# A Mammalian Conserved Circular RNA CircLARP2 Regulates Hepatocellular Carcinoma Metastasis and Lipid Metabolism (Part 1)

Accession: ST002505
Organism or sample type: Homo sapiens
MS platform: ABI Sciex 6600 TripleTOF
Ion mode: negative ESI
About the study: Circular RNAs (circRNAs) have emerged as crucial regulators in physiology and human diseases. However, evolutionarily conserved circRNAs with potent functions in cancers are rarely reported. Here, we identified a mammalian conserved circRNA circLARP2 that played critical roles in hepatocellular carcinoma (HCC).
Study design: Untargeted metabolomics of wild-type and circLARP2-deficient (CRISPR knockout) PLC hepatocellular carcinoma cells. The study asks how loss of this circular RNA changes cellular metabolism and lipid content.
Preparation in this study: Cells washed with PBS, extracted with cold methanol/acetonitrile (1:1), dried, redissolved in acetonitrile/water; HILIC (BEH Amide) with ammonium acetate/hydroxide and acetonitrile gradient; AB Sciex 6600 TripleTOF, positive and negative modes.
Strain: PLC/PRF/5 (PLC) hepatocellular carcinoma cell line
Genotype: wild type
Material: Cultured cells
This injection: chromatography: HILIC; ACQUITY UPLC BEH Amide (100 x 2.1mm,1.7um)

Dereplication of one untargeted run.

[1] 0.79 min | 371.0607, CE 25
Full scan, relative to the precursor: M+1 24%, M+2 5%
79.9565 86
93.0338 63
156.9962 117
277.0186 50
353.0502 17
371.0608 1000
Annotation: Ion formula C19H15O6S-; adduct and structure open. (p = 0.99)

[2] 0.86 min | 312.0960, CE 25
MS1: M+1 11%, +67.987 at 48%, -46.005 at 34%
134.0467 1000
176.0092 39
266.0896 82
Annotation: Ion formula C11H14N5O6-; adduct and structure open. Likely class: Purine nucleosides. (p = 1.00)

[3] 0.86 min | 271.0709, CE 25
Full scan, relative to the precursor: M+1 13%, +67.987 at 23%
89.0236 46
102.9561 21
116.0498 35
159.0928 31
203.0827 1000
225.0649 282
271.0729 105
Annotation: Ion formula C12H12N2NaO4-; adduct and structure open. Another ion of the same compound would help confirm this. (p = 0.94)

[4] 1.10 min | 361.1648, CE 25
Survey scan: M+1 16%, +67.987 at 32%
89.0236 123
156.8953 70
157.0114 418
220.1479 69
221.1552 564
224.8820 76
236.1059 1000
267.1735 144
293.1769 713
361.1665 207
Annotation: Likely formula C17H26O4 ([M-H+HCOONa]-, ion C18H26NaO6-). Another ion of the same compound would help confirm this. (p = 0.92)

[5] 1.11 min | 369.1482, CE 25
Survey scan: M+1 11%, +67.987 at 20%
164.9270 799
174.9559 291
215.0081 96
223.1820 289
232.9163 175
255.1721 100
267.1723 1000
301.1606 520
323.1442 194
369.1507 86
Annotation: Ion formula C15H26N2NaO5S-; adduct and structure open. Another ion of the same compound would help confirm this. (p = 0.90)

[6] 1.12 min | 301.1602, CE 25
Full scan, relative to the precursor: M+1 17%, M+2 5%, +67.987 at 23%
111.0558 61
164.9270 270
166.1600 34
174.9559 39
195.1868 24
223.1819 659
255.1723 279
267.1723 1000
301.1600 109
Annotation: Peaks explained: 267.1723 C14H23N2O3-, 255.1723 C13H23N2O3-, 223.1819 C13H23N2O-. Ion formula C14H25N2O3S-; adduct and structure open. (p = 0.97) Co-elutes with 5, which gives this ion as a fragment: possibly formed in the source.

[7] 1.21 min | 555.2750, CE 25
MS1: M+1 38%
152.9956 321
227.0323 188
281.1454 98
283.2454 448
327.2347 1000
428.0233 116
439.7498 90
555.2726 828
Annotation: Peaks explained: 327.2347 C22H31O2-, 152.9956 C3H6O5P-. Level 3: LPG 22:6 | C28H45O9P | [M-H]-. Double-bond position and branching are not determined.

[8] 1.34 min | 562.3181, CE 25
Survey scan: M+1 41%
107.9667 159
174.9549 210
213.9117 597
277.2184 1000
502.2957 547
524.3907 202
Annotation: Fragments: 502.2957 C25H45NO7P-, 277.2184 C18H29O2-. Fragments are those of a lysophosphatidylcholine. Mass fits LPC 18:3, C26H48NO7P, as [M+HCOO]-.

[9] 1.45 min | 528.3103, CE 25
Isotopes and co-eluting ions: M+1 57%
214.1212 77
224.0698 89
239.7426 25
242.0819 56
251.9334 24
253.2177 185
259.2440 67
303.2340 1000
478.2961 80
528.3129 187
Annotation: Main product ions: 303.2340 C20H31O2-, 253.2177 C16H29O2-. Likely formula C27H48NO7P ([M-H]-, ion C27H47NO7P-). Likely class: Glycerophospholipids. (p = 0.96)

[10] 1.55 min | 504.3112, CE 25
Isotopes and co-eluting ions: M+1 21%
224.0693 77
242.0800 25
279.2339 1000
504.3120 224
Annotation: Fragment formulas: 279.2339 C18H31O2-, 224.0693 C7H15NO5P-. Ion formula C25H47NO7P-; adduct and structure open. (p = 1.00)

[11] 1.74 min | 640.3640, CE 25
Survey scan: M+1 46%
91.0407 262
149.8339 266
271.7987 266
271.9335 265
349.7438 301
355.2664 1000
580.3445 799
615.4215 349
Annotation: Main product ions: 355.2664 C24H35O2-, 91.0407 C3H7O3-. [M+HCOO]- of LPC 24:6, C32H54NO7P (rule-based lipid annotation).

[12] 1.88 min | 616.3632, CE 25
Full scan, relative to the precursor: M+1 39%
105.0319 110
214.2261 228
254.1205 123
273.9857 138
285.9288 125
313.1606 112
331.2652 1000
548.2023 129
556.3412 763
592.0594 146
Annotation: Level 3: LPC 22:4 | C30H54NO7P | [M+HCOO]-. Double-bond position and branching are not determined.

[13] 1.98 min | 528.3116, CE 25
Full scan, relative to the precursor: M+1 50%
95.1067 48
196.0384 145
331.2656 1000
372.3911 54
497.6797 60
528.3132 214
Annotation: Peaks explained: 331.2656 C22H35O2-, 196.0384 C5H11NO5P-. LPE 22:4, C27H48NO7P, [M-H]-; lysophosphatidylethanolamine by its class-specific fragments. The chain is known only by its carbons and double bonds.

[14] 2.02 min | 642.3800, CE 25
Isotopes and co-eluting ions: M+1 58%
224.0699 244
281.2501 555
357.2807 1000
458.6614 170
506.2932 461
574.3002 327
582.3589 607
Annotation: Fragment formulas: 582.3589 C31H53NO7P-, 506.2932 C31H40NO5-, 357.2807 C24H37O2-, 281.2501 C18H33O2-, 224.0699 C7H15NO5P-. LPC 24:5, C32H56NO7P, [M+HCOO]-; lysophosphatidylcholine by its class-specific fragments. Double-bond position and branching are not determined.

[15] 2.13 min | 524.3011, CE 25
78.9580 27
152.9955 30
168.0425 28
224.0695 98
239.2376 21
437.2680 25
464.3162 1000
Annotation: Ion formula C24H47NO9P-; adduct and structure open. (p = 1.00)

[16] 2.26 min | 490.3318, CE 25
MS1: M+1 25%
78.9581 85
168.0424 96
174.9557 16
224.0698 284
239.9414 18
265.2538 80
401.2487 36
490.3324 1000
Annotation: Fragments: 401.2487 C21H38O5P-, 265.2538 C18H33O-, 224.0698 C7H15NO5P-. Ion formula C25H49NO6P-; adduct and structure open. (p = 0.98)

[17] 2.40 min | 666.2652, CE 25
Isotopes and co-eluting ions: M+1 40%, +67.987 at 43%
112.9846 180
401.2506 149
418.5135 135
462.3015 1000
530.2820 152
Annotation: Formula only (level 4): C29H40F2N7O7P, [M-H]-.

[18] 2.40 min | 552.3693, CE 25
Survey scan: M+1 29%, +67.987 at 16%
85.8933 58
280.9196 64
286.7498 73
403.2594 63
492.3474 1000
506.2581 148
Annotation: Ion formula C27H55NO8P-; adduct and structure open. (p = 0.98)

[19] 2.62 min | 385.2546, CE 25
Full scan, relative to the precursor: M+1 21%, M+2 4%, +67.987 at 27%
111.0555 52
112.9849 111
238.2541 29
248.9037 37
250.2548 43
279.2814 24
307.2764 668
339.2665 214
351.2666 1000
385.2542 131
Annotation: Peaks explained: 351.2666 C20H35N2O3-, 339.2665 C19H35N2O3-, 307.2764 C19H35N2O-. Ion formula C20H37N2O3S-; adduct and structure open. (p = 0.97)

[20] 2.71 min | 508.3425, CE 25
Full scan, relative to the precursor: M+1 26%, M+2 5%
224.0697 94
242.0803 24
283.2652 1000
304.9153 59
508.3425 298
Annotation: Peaks explained: 283.2652 C18H35O2-, 224.0697 C7H15NO5P-. Ion formula C25H51NO7P-; adduct and structure open. (p = 1.00)
